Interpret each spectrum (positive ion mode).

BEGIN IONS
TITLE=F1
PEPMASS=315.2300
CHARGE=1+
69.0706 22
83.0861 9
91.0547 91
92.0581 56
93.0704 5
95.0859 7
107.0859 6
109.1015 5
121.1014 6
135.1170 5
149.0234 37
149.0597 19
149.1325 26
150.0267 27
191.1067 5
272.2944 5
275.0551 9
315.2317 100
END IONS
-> Ion formula C21H31O2+; adduct and structure open. Observed at 56.5 min.
Peaks: 315.2317 C21H31O2+ precursor; 191.1067 C12H15O2+ (C9H16 lost); 149.1325 C11H17+ (C10H14O2 lost); 149.0597 C9H9O2+ (C12H22 lost); 135.1170 C10H15+ (C11H16O2 lost); 121.1014 C9H13+ (C12H18O2 lost); 109.1015 C8H13+; 107.0859 C8H11+; 95.0859 C7H11+; 93.0704 C7H9+; 91.0547 C7H7+; 83.0861 C6H11+; 69.0706 C5H9+

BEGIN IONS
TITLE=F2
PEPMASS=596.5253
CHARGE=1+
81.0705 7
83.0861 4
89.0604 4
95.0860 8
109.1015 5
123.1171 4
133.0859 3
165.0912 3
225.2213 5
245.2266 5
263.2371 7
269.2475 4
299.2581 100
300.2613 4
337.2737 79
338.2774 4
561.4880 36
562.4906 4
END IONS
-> Level 3: DG 15:0_18:2 | C36H66O5 | [M+NH4]+. Observed at 56.8 min.
Peaks: 561.4880 C36H65O4+ (H2O + NH3 lost); 337.2737 C21H37O3+; 299.2581 C18H35O3+; 269.2475 C17H33O2+; 263.2371 C18H31O+; 245.2266 C18H29+; 225.2213 C15H29O+; 123.1171 C9H15+; 109.1015 C8H13+; 95.0860 C7H11+; 83.0861 C6H11+; 81.0705 C6H9+

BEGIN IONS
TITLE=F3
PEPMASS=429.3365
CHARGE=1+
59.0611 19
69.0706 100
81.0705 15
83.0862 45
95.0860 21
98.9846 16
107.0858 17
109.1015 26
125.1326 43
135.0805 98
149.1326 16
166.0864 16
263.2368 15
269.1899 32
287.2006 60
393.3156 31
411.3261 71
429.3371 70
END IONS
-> Ion formula C28H45O3+; adduct and structure open. Observed at 56.3 min.
Peaks: 429.3371 C28H45O3+ precursor; 411.3261 C28H43O2+ (H2O lost); 393.3156 C28H41O+ (2 H2O lost); 287.2006 C19H27O2+ (C9H18O lost); 269.1899 C19H25O+ (C9H20O2 lost); 263.2368 C18H31O+ (C10H14O2 lost); 149.1326 C11H17+; 135.0805 C9H11O+; 125.1326 C9H17+; 109.1015 C8H13+; 107.0858 C8H11+; 95.0860 C7H11+; 83.0862 C6H11+; 81.0705 C6H9+; 69.0706 C5H9+

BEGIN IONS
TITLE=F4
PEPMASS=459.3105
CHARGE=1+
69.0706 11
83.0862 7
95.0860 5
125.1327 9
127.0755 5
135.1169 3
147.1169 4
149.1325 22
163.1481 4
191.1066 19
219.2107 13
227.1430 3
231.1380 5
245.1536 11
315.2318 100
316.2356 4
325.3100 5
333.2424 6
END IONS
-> Ion formula C28H43O5+; adduct and structure open. Likely class: Prenol lipids. Observed at 56.5 min.
Peaks: 333.2424 C21H33O3+ (C7H10O2 lost); 315.2318 C21H31O2+ (C7H12O3 lost); 245.1536 C16H21O2+; 231.1380 C15H19O2+; 219.2107 C16H27+; 191.1066 C12H15O2+; 149.1325 C11H17+; 127.0755 C7H11O2+; 125.1327 C9H17+; 95.0860 C7H11+; 83.0862 C6H11+; 69.0706 C5H9+

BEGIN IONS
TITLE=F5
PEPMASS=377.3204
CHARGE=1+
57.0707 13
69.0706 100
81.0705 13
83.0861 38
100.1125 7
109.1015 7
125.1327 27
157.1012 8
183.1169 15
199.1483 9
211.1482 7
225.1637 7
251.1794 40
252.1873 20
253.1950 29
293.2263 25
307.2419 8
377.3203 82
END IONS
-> Ion formula C28H41+; adduct and structure open. Likely class: Steroids and steroid derivatives. Observed at 57.2 min.
Peaks: 377.3203 C28H41+ precursor; 307.2419 C23H31+ (C5H10 lost); 293.2263 C22H29+ (C6H12 lost); 253.1950 C19H25+ (C9H16 lost); 252.1873 C19H24+•; 251.1794 C19H23+ (C9H18 lost); 225.1637 C17H21+ (C11H20 lost); 211.1482 C16H19+ (C12H22 lost); 199.1483 C15H19+ (C13H22 lost); 183.1169 C14H15+ (C14H26 lost); 157.1012 C12H13+; 125.1327 C9H17+; 109.1015 C8H13+; 83.0861 C6H11+; 81.0705 C6H9+; 69.0706 C5H9+; 57.0707 C4H9+

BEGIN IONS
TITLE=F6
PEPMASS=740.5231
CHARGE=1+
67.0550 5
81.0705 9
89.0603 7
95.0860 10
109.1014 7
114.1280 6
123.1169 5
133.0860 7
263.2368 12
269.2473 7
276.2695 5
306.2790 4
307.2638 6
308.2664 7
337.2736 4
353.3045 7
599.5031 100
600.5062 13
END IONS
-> Lipid: PE 36:4 (C41H74NO8P, [M+H]+). Sum composition; the individual chains are not resolved. Observed at 56.7 min.
Peaks: 599.5031 C39H67O4+ (C2H8NO4P lost); 353.3045 C22H41O3+; 337.2736 C21H37O3+; 307.2638 C20H35O2+; 306.2790 C20H36NO+; 276.2695 C19H34N+; 269.2473 C17H33O2+; 263.2368 C18H31O+; 123.1169 C9H15+; 114.1280 C7H16N+; 109.1014 C8H13+; 95.0860 C7H11+; 81.0705 C6H9+; 67.0550 C5H7+

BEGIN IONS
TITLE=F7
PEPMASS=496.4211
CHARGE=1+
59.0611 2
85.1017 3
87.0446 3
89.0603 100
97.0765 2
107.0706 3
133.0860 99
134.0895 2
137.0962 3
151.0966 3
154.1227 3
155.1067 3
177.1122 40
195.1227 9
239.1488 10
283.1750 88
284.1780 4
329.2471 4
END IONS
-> C26H58NO7+; most likely C26H54O7 as [M+NH4]+. No structure assigned. Likely class: Organooxygen compounds. Observed at 56.8 min.
Peaks: 283.1750 C12H27O7+; 239.1488 C10H23O6+; 195.1227 C8H19O5+
Candidates for C26H54O7 [M+NH4]+, with the chance of each: 3,6,9,12,15,18-Hexaoxadotriacontan-1-ol, CCCCCCCCCCCCCCOCCOCCOCCOCCOCCOCCO (0.30); CCCCCCCCCCCCC(C)OCCOCCOCCOCCOCCOCCO (in silico) (0.07); something else (0.63)

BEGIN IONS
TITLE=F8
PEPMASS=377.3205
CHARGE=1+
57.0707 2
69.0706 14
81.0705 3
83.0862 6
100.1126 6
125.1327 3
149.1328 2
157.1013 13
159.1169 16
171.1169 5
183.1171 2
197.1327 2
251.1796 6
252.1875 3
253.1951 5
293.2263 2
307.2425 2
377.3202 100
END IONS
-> Ion formula C28H41+; adduct and structure open. Observed at 56.1 min.
Peaks: 377.3202 C28H41+ precursor; 307.2425 C23H31+ (C5H10 lost); 293.2263 C22H29+ (C6H12 lost); 253.1951 C19H25+ (C9H16 lost); 252.1875 C19H24+•; 251.1796 C19H23+ (C9H18 lost); 197.1327 C15H17+ (C13H24 lost); 183.1171 C14H15+ (C14H26 lost); 171.1169 C13H15+; 159.1169 C12H15+; 157.1013 C12H13+; 149.1328 C11H17+; 125.1327 C9H17+; 83.0862 C6H11+; 81.0705 C6H9+; 69.0706 C5H9+; 57.0707 C4H9+
Candidates for C28H44O2 [M+H-2H2O]+, with the chance of each: CC1=C(C=CC2=CCCC3(C)C2CCC3C(C)C=CC(C)C(C)C)CC(O)CC1O (0.06); CC(C)C(C)C=CC(C)C1CCC2C3=C(CCC21C)C1(C)CCC(O)CC1(O)C=C3 (in silico) (0.05); something else (0.89)

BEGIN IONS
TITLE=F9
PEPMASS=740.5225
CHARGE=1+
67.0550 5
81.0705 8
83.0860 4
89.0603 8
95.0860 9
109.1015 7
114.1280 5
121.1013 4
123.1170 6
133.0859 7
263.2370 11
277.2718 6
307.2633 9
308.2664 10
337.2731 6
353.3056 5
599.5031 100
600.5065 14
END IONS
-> Fragments are those of a phosphatidylethanolamine. Mass fits PE 36:4, C41H74NO8P, as [M+H]+. Observed at 57.0 min.
Peaks: 599.5031 C39H67O4+ (C2H8NO4P lost); 353.3056 C22H41O3+; 307.2633 C20H35O2+; 263.2370 C18H31O+; 123.1170 C9H15+; 121.1013 C9H13+; 114.1280 C7H16N+; 109.1015 C8H13+; 95.0860 C7H11+; 83.0860 C6H11+; 81.0705 C6H9+; 67.0550 C5H7+

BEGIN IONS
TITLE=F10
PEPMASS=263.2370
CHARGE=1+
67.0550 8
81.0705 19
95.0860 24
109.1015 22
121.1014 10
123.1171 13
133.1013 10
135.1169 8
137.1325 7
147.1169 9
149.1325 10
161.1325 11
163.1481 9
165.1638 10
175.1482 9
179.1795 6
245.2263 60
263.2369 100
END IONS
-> Ion formula C18H31O+; adduct and structure open. Likely class: Fatty Acyls. Possibly formed in the source. Observed at 57.1 min.
Peaks: 263.2369 C18H31O+ precursor; 245.2263 C18H29+ (H2O lost); 179.1795 C13H23+ (C5H8O lost); 175.1482 C13H19+ (C5H12O lost); 165.1638 C12H21+ (C6H10O lost); 163.1481 C12H19+ (C6H12O lost); 161.1325 C12H17+ (C6H14O lost); 149.1325 C11H17+ (C7H14O lost); 147.1169 C11H15+ (C7H16O lost); 137.1325 C10H17+ (C8H14O lost); 135.1169 C10H15+ (C8H16O lost); 133.1013 C10H13+ (C8H18O lost); 123.1171 C9H15+ (C9H16O lost); 121.1014 C9H13+ (C9H18O lost); 109.1015 C8H13+ (C10H18O lost); 95.0860 C7H11+ (C11H20O lost); 81.0705 C6H9+ (C12H22O lost); 67.0550 C5H7+ (C13H24O lost)

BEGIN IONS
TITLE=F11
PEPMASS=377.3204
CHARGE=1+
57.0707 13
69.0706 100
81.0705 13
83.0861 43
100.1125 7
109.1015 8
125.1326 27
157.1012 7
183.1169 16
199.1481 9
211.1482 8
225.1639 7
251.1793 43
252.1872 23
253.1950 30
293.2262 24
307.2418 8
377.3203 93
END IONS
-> Ion formula C28H41+; adduct and structure open. Likely class: Steroids and steroid derivatives. Observed at 57.5 min.
Peaks: 377.3203 C28H41+ precursor; 307.2418 C23H31+ (C5H10 lost); 293.2262 C22H29+ (C6H12 lost); 253.1950 C19H25+ (C9H16 lost); 252.1872 C19H24+•; 251.1793 C19H23+ (C9H18 lost); 225.1639 C17H21+ (C11H20 lost); 211.1482 C16H19+ (C12H22 lost); 199.1481 C15H19+ (C13H22 lost); 183.1169 C14H15+ (C14H26 lost); 157.1012 C12H13+; 125.1326 C9H17+; 109.1015 C8H13+; 83.0861 C6H11+; 81.0705 C6H9+; 69.0706 C5H9+; 57.0707 C4H9+

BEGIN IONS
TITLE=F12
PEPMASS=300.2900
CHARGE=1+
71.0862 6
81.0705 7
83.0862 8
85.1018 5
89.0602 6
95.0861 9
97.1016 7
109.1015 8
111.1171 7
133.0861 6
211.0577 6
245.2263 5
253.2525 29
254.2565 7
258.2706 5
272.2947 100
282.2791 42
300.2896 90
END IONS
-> C18H38NO2+; most likely C18H37NO2 as [M+H]+. No structure assigned. Observed at 56.0 min.
Peaks: 300.2896 C18H38NO2+ precursor; 282.2791 C18H36NO+ (H2O lost); 272.2947 C17H38NO+ (CO lost); 253.2525 C17H33O+ (CH5NO lost); 111.1171 C8H15+ (C10H23NO2 lost); 109.1015 C8H13+ (C10H25NO2 lost); 97.1016 C7H13+; 95.0861 C7H11+; 85.1018 C6H13+; 83.0862 C6H11+; 81.0705 C6H9+; 71.0862 C5H11+

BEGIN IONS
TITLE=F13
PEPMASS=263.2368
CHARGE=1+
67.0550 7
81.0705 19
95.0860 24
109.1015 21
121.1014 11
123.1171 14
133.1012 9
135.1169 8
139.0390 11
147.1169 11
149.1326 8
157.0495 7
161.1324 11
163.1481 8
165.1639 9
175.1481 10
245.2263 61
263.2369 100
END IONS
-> Ion formula C18H31O+; adduct and structure open. Likely class: Fatty Acyls. Possibly formed in the source. Observed at 57.4 min.
Peaks: 263.2369 C18H31O+ precursor; 245.2263 C18H29+ (H2O lost); 175.1481 C13H19+ (C5H12O lost); 165.1639 C12H21+ (C6H10O lost); 163.1481 C12H19+ (C6H12O lost); 161.1324 C12H17+ (C6H14O lost); 149.1326 C11H17+ (C7H14O lost); 147.1169 C11H15+ (C7H16O lost); 135.1169 C10H15+ (C8H16O lost); 133.1012 C10H13+ (C8H18O lost); 123.1171 C9H15+ (C9H16O lost); 121.1014 C9H13+ (C9H18O lost); 109.1015 C8H13+ (C10H18O lost); 95.0860 C7H11+ (C11H20O lost); 81.0705 C6H9+ (C12H22O lost); 67.0550 C5H7+ (C13H24O lost)

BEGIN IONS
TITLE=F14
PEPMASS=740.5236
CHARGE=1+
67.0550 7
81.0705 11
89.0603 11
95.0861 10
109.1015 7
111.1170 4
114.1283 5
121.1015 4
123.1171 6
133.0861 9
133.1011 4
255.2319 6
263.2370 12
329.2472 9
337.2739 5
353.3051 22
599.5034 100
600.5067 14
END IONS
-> Level 3: PE 36:4 | C41H74NO8P | [M+H]+. Sum composition; the individual chains are not resolved. Observed at 55.9 min.
Peaks: 599.5034 C39H67O4+ (C2H8NO4P lost); 353.3051 C22H41O3+; 337.2739 C21H37O3+; 329.2472 C22H33O2+; 263.2370 C18H31O+; 255.2319 C16H31O2+; 133.1011 C10H13+; 123.1171 C9H15+; 121.1015 C9H13+; 114.1283 C7H16N+; 111.1170 C8H15+; 109.1015 C8H13+; 95.0861 C7H11+; 81.0705 C6H9+; 67.0550 C5H7+

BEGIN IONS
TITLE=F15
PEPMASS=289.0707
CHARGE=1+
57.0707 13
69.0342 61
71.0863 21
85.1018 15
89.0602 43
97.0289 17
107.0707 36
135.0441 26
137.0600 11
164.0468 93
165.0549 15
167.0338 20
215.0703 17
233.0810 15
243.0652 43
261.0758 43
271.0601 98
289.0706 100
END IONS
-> C15H13O6+; most likely C15H12O6 as [M+H]+. No structure assigned. Observed at 56.1 min.
Peaks: 289.0706 C15H13O6+ precursor; 271.0601 C15H11O5+ (H2O lost); 261.0758 C14H13O5+ (CO lost); 243.0652 C14H11O4+ (CH2O2 lost); 233.0810 C13H13O4+ (C2O2 lost); 215.0703 C13H11O3+ (C2H2O3 lost); 167.0338 C8H7O4+ (C7H6O2 lost); 165.0549 C9H9O3+ (C6H4O3 lost); 164.0468 C9H8O3+•; 137.0600 C8H9O2+ (C7H4O4 lost); 135.0441 C8H7O2+ (C7H6O4 lost); 97.0289 C5H5O2+ (C10H8O4 lost); 69.0342 C4H5O+

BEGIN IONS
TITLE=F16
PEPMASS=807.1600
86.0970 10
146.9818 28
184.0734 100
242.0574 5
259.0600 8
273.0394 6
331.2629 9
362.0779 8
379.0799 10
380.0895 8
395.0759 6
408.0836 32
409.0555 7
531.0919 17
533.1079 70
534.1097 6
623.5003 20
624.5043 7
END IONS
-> No confident match or formula. Observed at 57.1 min.

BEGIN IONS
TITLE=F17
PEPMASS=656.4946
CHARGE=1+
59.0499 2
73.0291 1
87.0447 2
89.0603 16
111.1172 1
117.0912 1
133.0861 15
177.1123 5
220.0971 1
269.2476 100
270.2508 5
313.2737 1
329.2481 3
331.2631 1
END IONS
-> C33H70NO11+; most likely C33H66O11 as [M+NH4]+. No structure assigned. Likely class: Fatty Acyls. Observed at 56.1 min.
Peaks: 269.2476 C17H33O2+; 177.1123 C8H17O4+; 133.0861 C6H13O3+; 89.0603 C4H9O2+
Candidates for C33H66O11 [M+NH4]+, with the chance of each: CCCCCCCCCCCCCCC(=O)OCCOCCOCCOCCOCCOCCOCCOCCOCCO (in silico) (0.16); CC(C)CCCCCCCCCCCC(=O)OCCOCCOCCOCCOCCOCCOCCOCCOCCO (in silico) (0.03); something else (0.81)

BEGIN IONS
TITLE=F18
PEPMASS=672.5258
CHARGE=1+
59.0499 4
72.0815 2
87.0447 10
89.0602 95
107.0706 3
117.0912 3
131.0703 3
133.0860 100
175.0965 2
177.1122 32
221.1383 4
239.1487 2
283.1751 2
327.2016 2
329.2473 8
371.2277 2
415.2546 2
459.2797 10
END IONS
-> C34H74NO11+; most likely C34H70O11 as [M+NH4]+. No structure assigned. Likely class: Organooxygen compounds. Observed at 56.3 min.
Peaks: 459.2797 C20H43O11+; 329.2473 C22H33O2+; 221.1383 C10H21O5+; 177.1122 C8H17O4+; 133.0860 C6H13O3+; 89.0602 C4H9O2+; 87.0447 C4H7O2+
Candidates for C34H70O11 [M+NH4]+, with the chance of each: CCCCCCCCCCCCCCOCCOCCOCCOCCOCCOCCOCCOCCOCCOCCO (0.28); CCCCCCCCCCCCC(C)OCCOCCOCCOCCOCCOCCOCCOCCOCCOCCO (in silico) (0.05); something else (0.67)

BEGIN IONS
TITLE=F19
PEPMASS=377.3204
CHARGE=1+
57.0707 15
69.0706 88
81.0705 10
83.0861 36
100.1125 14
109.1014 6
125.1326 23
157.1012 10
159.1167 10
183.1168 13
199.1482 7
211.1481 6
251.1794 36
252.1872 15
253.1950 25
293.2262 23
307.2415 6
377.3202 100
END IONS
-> Ion formula C28H41+; adduct and structure open. Likely class: Steroids and steroid derivatives. Observed at 56.7 min.
Peaks: 377.3202 C28H41+ precursor; 293.2262 C22H29+ (C6H12 lost); 253.1950 C19H25+ (C9H16 lost); 252.1872 C19H24+•; 251.1794 C19H23+ (C9H18 lost); 211.1481 C16H19+ (C12H22 lost); 199.1482 C15H19+ (C13H22 lost); 183.1168 C14H15+ (C14H26 lost); 159.1167 C12H15+; 157.1012 C12H13+; 125.1326 C9H17+; 109.1014 C8H13+; 83.0861 C6H11+; 81.0705 C6H9+; 69.0706 C5H9+; 57.0707 C4H9+

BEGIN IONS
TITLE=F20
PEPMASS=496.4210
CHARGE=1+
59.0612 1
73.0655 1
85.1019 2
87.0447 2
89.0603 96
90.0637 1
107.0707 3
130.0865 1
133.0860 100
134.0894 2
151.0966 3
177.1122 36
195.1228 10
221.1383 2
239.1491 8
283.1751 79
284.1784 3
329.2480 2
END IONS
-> C26H58NO7+; most likely C26H54O7 as [M+NH4]+. No structure assigned. Likely class: Organooxygen compounds. Observed at 57.1 min.
Peaks: 283.1751 C12H27O7+; 239.1491 C10H23O6+; 195.1228 C8H19O5+
Candidates for C26H54O7 [M+NH4]+, with the chance of each: 3,6,9,12,15,18-Hexaoxadotriacontan-1-ol, CCCCCCCCCCCCCCOCCOCCOCCOCCOCCOCCO (0.30); CCCCCCCCCCCCC(C)OCCOCCOCCOCCOCCOCCO (in silico) (0.07); something else (0.63)

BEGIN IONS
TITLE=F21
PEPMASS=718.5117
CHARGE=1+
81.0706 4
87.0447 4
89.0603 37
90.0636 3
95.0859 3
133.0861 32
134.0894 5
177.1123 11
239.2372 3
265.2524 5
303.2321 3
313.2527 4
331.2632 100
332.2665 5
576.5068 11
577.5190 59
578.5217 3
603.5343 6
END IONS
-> No annotation. Observed at 56.1 min.

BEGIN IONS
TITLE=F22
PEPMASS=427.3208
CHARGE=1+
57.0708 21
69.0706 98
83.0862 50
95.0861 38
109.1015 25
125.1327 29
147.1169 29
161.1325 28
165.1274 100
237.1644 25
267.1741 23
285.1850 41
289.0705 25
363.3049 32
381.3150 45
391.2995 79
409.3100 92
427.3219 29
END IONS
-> Ion formula C28H43O3+; adduct and structure open. Observed at 57.1 min.
Peaks: 427.3219 C28H43O3+ precursor; 409.3100 C28H41O2+ (H2O lost); 391.2995 C28H39O+ (2 H2O lost); 381.3150 C27H41O+ (CH2O2 lost); 363.3049 C27H39+ (CH2O2 + H2O lost); 285.1850 C19H25O2+ (C9H18O lost); 267.1741 C19H23O+ (C9H20O2 lost); 237.1644 C18H21+ (C10H22O3 lost); 165.1274 C11H17O+; 161.1325 C12H17+; 147.1169 C11H15+; 125.1327 C9H17+; 109.1015 C8H13+; 95.0861 C7H11+; 83.0862 C6H11+; 69.0706 C5H9+; 57.0708 C4H9+

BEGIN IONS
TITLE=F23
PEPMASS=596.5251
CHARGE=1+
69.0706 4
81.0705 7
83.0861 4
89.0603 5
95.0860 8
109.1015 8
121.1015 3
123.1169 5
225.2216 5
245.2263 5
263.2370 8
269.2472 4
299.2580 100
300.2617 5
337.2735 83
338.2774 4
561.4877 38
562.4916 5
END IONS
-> Head-group and chain ions give diacylglycerol: DG 15:0_18:2, C36H66O5, [M+NH4]+. Chain lengths come from the fragments; sn-positions and double-bond positions are open. Observed at 57.0 min.
Peaks: 561.4877 C36H65O4+ (H2O + NH3 lost); 337.2735 C21H37O3+; 299.2580 C18H35O3+; 263.2370 C18H31O+; 245.2263 C18H29+; 225.2216 C15H29O+; 123.1169 C9H15+; 109.1015 C8H13+; 95.0860 C7H11+; 81.0705 C6H9+

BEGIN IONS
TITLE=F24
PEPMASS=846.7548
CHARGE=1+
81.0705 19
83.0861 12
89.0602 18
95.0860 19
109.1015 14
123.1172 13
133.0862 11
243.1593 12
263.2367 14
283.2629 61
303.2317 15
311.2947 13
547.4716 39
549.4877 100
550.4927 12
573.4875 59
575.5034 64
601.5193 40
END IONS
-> [M+NH4]+ of TG 50:3, C53H96O6 (rule-based lipid annotation). Observed at 57.6 min.
Peaks: 601.5193 C39H69O4+; 575.5034 C37H67O4+; 573.4875 C37H65O4+; 549.4877 C35H65O4+; 547.4716 C35H63O4+; 311.2947 C20H39O2+; 303.2317 C20H31O2+; 283.2629 C18H35O2+; 263.2367 C18H31O+; 243.1593 C13H23O4+; 123.1172 C9H15+; 109.1015 C8H13+; 95.0860 C7H11+; 83.0861 C6H11+; 81.0705 C6H9+

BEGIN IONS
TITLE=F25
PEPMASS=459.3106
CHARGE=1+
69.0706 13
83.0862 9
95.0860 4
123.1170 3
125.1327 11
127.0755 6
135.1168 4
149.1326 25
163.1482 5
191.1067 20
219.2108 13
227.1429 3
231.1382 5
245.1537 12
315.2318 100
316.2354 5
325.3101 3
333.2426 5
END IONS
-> Ion formula C28H43O5+; adduct and structure open. Likely class: Prenol lipids. Observed at 56.2 min.
Peaks: 333.2426 C21H33O3+ (C7H10O2 lost); 315.2318 C21H31O2+ (C7H12O3 lost); 245.1537 C16H21O2+; 231.1382 C15H19O2+; 219.2108 C16H27+; 191.1067 C12H15O2+; 163.1482 C12H19+; 149.1326 C11H17+; 127.0755 C7H11O2+; 125.1327 C9H17+; 95.0860 C7H11+; 83.0862 C6H11+; 69.0706 C5H9+

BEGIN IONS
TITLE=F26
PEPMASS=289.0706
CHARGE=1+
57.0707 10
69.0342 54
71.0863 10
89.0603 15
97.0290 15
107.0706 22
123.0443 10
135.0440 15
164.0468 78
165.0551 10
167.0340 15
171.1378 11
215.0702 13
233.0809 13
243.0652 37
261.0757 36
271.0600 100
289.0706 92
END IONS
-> C15H13O6+; most likely C15H12O6 as [M+H]+. No structure assigned. Observed at 55.7 min.
Peaks: 289.0706 C15H13O6+ precursor; 271.0600 C15H11O5+ (H2O lost); 261.0757 C14H13O5+ (CO lost); 243.0652 C14H11O4+ (CH2O2 lost); 233.0809 C13H13O4+ (C2O2 lost); 215.0702 C13H11O3+ (C2H2O3 lost); 167.0340 C8H7O4+ (C7H6O2 lost); 165.0551 C9H9O3+ (C6H4O3 lost); 164.0468 C9H8O3+•; 135.0440 C8H7O2+ (C7H6O4 lost); 123.0443 C7H7O2+ (C8H6O4 lost); 97.0290 C5H5O2+ (C10H8O4 lost); 69.0342 C4H5O+

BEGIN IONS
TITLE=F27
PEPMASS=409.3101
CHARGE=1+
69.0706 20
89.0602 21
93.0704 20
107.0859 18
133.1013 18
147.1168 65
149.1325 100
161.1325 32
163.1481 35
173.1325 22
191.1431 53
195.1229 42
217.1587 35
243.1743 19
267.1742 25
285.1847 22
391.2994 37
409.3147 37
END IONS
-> Ion formula C28H41O2+; adduct and structure open. Observed at 57.0 min.
Peaks: 409.3147 C28H41O2+ precursor; 391.2994 C28H39O+ (H2O lost); 285.1847 C19H25O2+ (C9H16 lost); 267.1742 C19H23O+ (C9H18O lost); 243.1743 C17H23O+ (C11H18O lost); 217.1587 C15H21O+ (C13H20O lost); 191.1431 C13H19O+; 173.1325 C13H17+; 163.1481 C12H19+; 161.1325 C12H17+; 149.1325 C11H17+; 147.1168 C11H15+; 133.1013 C10H13+; 107.0859 C8H11+; 93.0704 C7H9+; 69.0706 C5H9+

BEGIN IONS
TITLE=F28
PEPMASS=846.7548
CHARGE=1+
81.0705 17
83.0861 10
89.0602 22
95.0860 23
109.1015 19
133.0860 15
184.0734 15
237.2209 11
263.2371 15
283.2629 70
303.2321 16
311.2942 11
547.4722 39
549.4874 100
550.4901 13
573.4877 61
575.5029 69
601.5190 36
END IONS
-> triacylglycerol; TG 50:3; C53H96O6; [M+NH4]+. Observed at 57.3 min.
Peaks: 601.5190 C39H69O4+; 575.5029 C37H67O4+; 573.4877 C37H65O4+; 549.4874 C35H65O4+; 547.4722 C35H63O4+; 311.2942 C20H39O2+; 303.2321 C20H31O2+; 283.2629 C18H35O2+; 263.2371 C18H31O+; 237.2209 C16H29O+; 109.1015 C8H13+; 95.0860 C7H11+; 83.0861 C6H11+; 81.0705 C6H9+

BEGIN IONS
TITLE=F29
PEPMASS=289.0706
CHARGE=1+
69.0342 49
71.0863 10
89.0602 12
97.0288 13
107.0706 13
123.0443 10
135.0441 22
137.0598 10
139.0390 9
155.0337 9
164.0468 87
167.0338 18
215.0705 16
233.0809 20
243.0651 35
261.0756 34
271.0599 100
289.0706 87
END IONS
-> C15H13O6+; most likely C15H12O6 as [M+H]+. No structure assigned. Observed at 56.4 min.
Peaks: 289.0706 C15H13O6+ precursor; 271.0599 C15H11O5+ (H2O lost); 261.0756 C14H13O5+ (CO lost); 243.0651 C14H11O4+ (CH2O2 lost); 233.0809 C13H13O4+ (C2O2 lost); 215.0705 C13H11O3+ (C2H2O3 lost); 167.0338 C8H7O4+ (C7H6O2 lost); 164.0468 C9H8O3+•; 155.0337 C7H7O4+ (C8H6O2 lost); 139.0390 C7H7O3+ (C8H6O3 lost); 137.0598 C8H9O2+ (C7H4O4 lost); 135.0441 C8H7O2+ (C7H6O4 lost); 123.0443 C7H7O2+ (C8H6O4 lost); 97.0288 C5H5O2+ (C10H8O4 lost); 69.0342 C4H5O+

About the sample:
Source: Aspergillus nidulans
Mass spectrometer: Q Exactive
Preparation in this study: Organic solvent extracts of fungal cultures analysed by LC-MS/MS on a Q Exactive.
Genotype: rpdA knockdown
Strain: FGSC A4
Extract: organic solvent extract
Project: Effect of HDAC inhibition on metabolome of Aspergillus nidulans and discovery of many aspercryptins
